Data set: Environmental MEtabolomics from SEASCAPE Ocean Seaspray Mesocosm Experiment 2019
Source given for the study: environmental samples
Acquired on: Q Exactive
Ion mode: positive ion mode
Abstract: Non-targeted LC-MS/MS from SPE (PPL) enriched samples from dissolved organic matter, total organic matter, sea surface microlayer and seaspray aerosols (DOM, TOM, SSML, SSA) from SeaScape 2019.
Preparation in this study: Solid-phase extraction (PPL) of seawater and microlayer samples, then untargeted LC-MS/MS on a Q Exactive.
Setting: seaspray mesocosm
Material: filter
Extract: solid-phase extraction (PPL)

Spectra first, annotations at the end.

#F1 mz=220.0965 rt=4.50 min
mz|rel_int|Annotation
134.0599|2|C8H8NO+ (loss of C4H6O2)
146.0962|3|C10H12N+ (loss of C2H2O3)
150.0915|3|C9H12NO+ (loss of C3H2O2)
160.0753|2|C10H10NO+ (loss of C2H4O2)
164.1071|3|C10H14NO+ (loss of C2O2)
174.0908|10|C11H12NO+ (loss of CH2O2)
177.0775|3|
178.0852|4|C10H12NO2+ (loss of C2H2O)
178.1222|5|
190.0860|3|C11H12NO2+ (loss of CH2O)
192.1015|45|C11H14NO2+ (loss of CO)
202.0850|9|C12H12NO2+ (loss of H2O)
202.1587|2|
220.0963|100|C12H14NO3+ (precursor)
#F2 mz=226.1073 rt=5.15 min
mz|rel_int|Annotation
148.0755|2|
151.0989|19|C9H13NO+•
152.1065|3|
162.0906|5|C10H12NO+ (loss of CH2O2 + H2O)
164.1071|3|
179.9940|2|
180.1017|100|C10H14NO2+ (loss of CH2O2)
190.0860|48|C11H12NO2+ (loss of 2 H2O)
207.9875|3|
208.0962|16|C11H14NO3+ (loss of H2O)
226.1067|79|C11H16NO4+ (precursor)
#F3 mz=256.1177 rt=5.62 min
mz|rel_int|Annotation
83.0853|48|C6H11+
120.1016|4|C5H14NO2+
121.1010|5|C9H13+
123.0802|3|C8H11O+
139.1118|4|C9H15O+
149.0958|4|C10H13O+
156.0289|3|C6H6NO4+
166.1225|6|C10H16NO+ (loss of C2H2O4)
174.0399|8|C6H8NO5+ (loss of C6H10)
188.1640|6|
210.1122|22|C11H16NO3+ (loss of CH2O2)
228.1228|6|C11H18NO4+ (loss of CO)
238.1072|46|C12H16NO4+ (loss of H2O)
256.1175|100|C12H18NO5+ (precursor)
#F4 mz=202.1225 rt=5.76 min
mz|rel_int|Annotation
173.0822|1|
174.0911|16|C11H12NO+ (loss of C2H4)
202.1224|100|C13H16NO+ (precursor)
#F5 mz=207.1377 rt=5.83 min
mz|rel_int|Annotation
85.0281|53|C4H5O2+
109.1008|17|C8H13+ (loss of C5H6O2)
119.0851|7|C9H11+ (loss of C4H8O2)
121.1008|9|C9H13+ (loss of C4H6O2)
123.1165|88|C9H15+ (loss of C4H4O2)
125.0593|13|C7H9O2+ (loss of C6H10)
147.0800|13|C10H11O+ (loss of C3H8O)
147.1164|17|C11H15+ (loss of C2H4O2)
149.0233|22|
149.0959|31|C10H13O+ (loss of C3H6O)
163.0387|13|
164.0705|8|
189.1271|26|C13H17O+ (loss of H2O)
207.1367|100|C13H19O2+ (precursor)
#F6 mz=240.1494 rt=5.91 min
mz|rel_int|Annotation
83.0857|1|C6H11+
106.0646|1|C7H8N+ (piece *Nc1ccccc1C)
108.0804|12|C7H10N+ (piece *Nc1ccccc1C)
112.0393|1|
133.0757|17|C8H9N2+ (piece *C(N)=Nc1ccccc1C)
194.1176|1|
222.1123|1|
223.1227|10|C15H15N2+ (loss of NH3)
235.0757|1|
240.1493|100|C15H18N3+ (precursor)
#F7 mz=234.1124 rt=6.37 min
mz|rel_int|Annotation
73.0644|5|C4H9O+
162.0547|4|C9H8NO2+ (loss of C4H8O)
174.0911|26|C11H12NO+ (loss of C2H4O2)
176.0703|4|C10H10NO2+ (loss of C3H6O)
184.0755|5|C12H10NO+ (loss of CH6O2)
189.0777|4|C11H11NO2+•
191.0938|5|C11H13NO2+•
192.1381|9|
202.0860|35|C12H12NO2+ (loss of CH4O)
203.0938|4|C12H13NO2+•
204.1016|5|C12H14NO2+ (loss of CH2O)
206.1172|26|C12H16NO2+ (loss of CO)
219.0887|18|C12H13NO3+•
234.1121|100|C13H16NO3+ (precursor)
#F8 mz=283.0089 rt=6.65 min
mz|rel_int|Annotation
94.0411|1|
109.0100|2|C6H5S+
125.0053|4|C6H5OS+
141.0002|3|
202.0443|1|
204.9621|20|C6H5O4S2+ (loss of C6H6)
222.9718|1|
266.0063|51|C12H10O3S2+•
283.0090|100|C12H11O4S2+ (precursor)
#F9 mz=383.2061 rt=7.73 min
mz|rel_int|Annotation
95.0486|13|C6H7O+
109.1008|100|C8H13+
123.0440|13|C7H7O2+
127.1115|8|C8H15O+
151.0753|7|C9H11O2+
263.1630|14|C16H23O3+
287.1652|10|
288.1715|47|C18H24O3+•
305.1741|28|C18H25O4+ (loss of C2H6O3)
319.1898|34|C19H27O4+ (loss of CH2O2 + H2O)
329.1740|24|C20H25O4+ (loss of 3 H2O)
347.1846|49|C20H27O5+ (loss of 2 H2O)
365.1935|14|
383.2012|11|C20H31O7+ (precursor)
#F10 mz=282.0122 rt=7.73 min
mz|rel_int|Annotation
175.0988|50|C11H13NO+•
203.0937|15|C12H13NO2+•
238.9933|4|
254.0171|56|C11H13BrNO+ (loss of CO)
266.9885|100|C11H10BrNO2+•
282.0119|56|C12H13BrNO2+ (precursor)
#F11 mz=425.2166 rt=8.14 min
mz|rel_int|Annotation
83.0489|5|C5H7O+
109.1009|100|C8H13+
121.0644|10|C8H9O+
127.1116|5|C8H15O+
137.0591|4|
183.0647|4|C9H11O4+
291.1967|6|
319.1901|15|C19H27O4+
329.1747|4|C20H25O4+ (loss of C2H8O4)
343.1906|11|C21H27O4+ (loss of CH6O4)
345.2052|4|
371.1841|8|C22H27O5+ (loss of 3 H2O)
389.1952|10|C22H29O6+ (loss of 2 H2O)
407.2054|4|
#F12 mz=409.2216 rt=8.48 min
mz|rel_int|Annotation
109.0645|6|C7H9O+
109.1008|100|C8H13+
121.0643|12|C8H9O+
149.0593|7|C9H9O2+
263.1639|15|C16H23O3+
277.1794|20|C17H25O3+
305.1740|24|C18H25O4+
319.1895|15|C19H27O4+ (loss of C3H6O3)
323.1854|18|C18H27O5+ (loss of C4H6O2)
345.2060|5|C21H29O4+ (loss of CH2O2 + H2O)
355.1886|11|C22H27O4+ (loss of 3 H2O)
373.2003|21|C22H29O5+ (loss of 2 H2O)
391.2484|10|
409.2216|23|C22H33O7+ (precursor)

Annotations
F1 (220.0965): Composition C12H14NO3+; not identified further. (p = 1.00)
F2 (226.1073): Likely formula C11H15NO4 ([M+H]+, ion C11H16NO4+).
F3 (256.1177): Likely formula C12H17NO5 ([M+H]+, ion C12H18NO5+).
Ranked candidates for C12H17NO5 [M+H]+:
- 0.10 Rubrobramide, CC(C)CC12NC(=O)C3(O)C(=O)CC(C)(OC13)O2
- 0.90 not listed
F4 (202.1225): Composition C13H16NO+; not identified further. Likely class: Quinolines and derivatives.
Ranked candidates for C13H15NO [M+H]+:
- 0.26 6-ethoxy-2,4-dimethylquinoline, CCOc1ccc2nc(C)cc(C)c2c1
- 0.74 not listed
F5 (207.1377): Composition C13H19O2+; not identified further. (p = 0.99)
F6 (240.1494): [M+H]+ of C15H17N3: Ditolylguanidine, Cc1ccccc1N=C(N)Nc1ccccc1C. Likely class: Benzene and substituted derivatives.
Ranked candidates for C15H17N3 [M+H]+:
- 0.94 Ditolylguanidine, Cc1ccccc1N=C(N)Nc1ccccc1C
- 0.06 not listed
F7 (234.1124): Composition C13H16NO3+; not identified further. (p = 1.00)
F8 (283.0089): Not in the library, but it fragments like Diphenylsulfoxide (O=S(c1ccccc1)c1ccccc1) offset by +79.9568 = +O3S. So [M+H]+ of C12H10O4S2. The link is tentative.
F9 (383.2061): Composition C20H31O7+; not identified further. (p = 0.94)
F10 (282.0122): Likely formula C12H12BrNO2 ([M+H]+, ion C12H13BrNO2+). (p = 0.99)
F11 (425.2166): Composition C22H33O8+; not identified further. (p = 0.98)
F12 (409.2216): Composition C22H33O7+; not identified further.
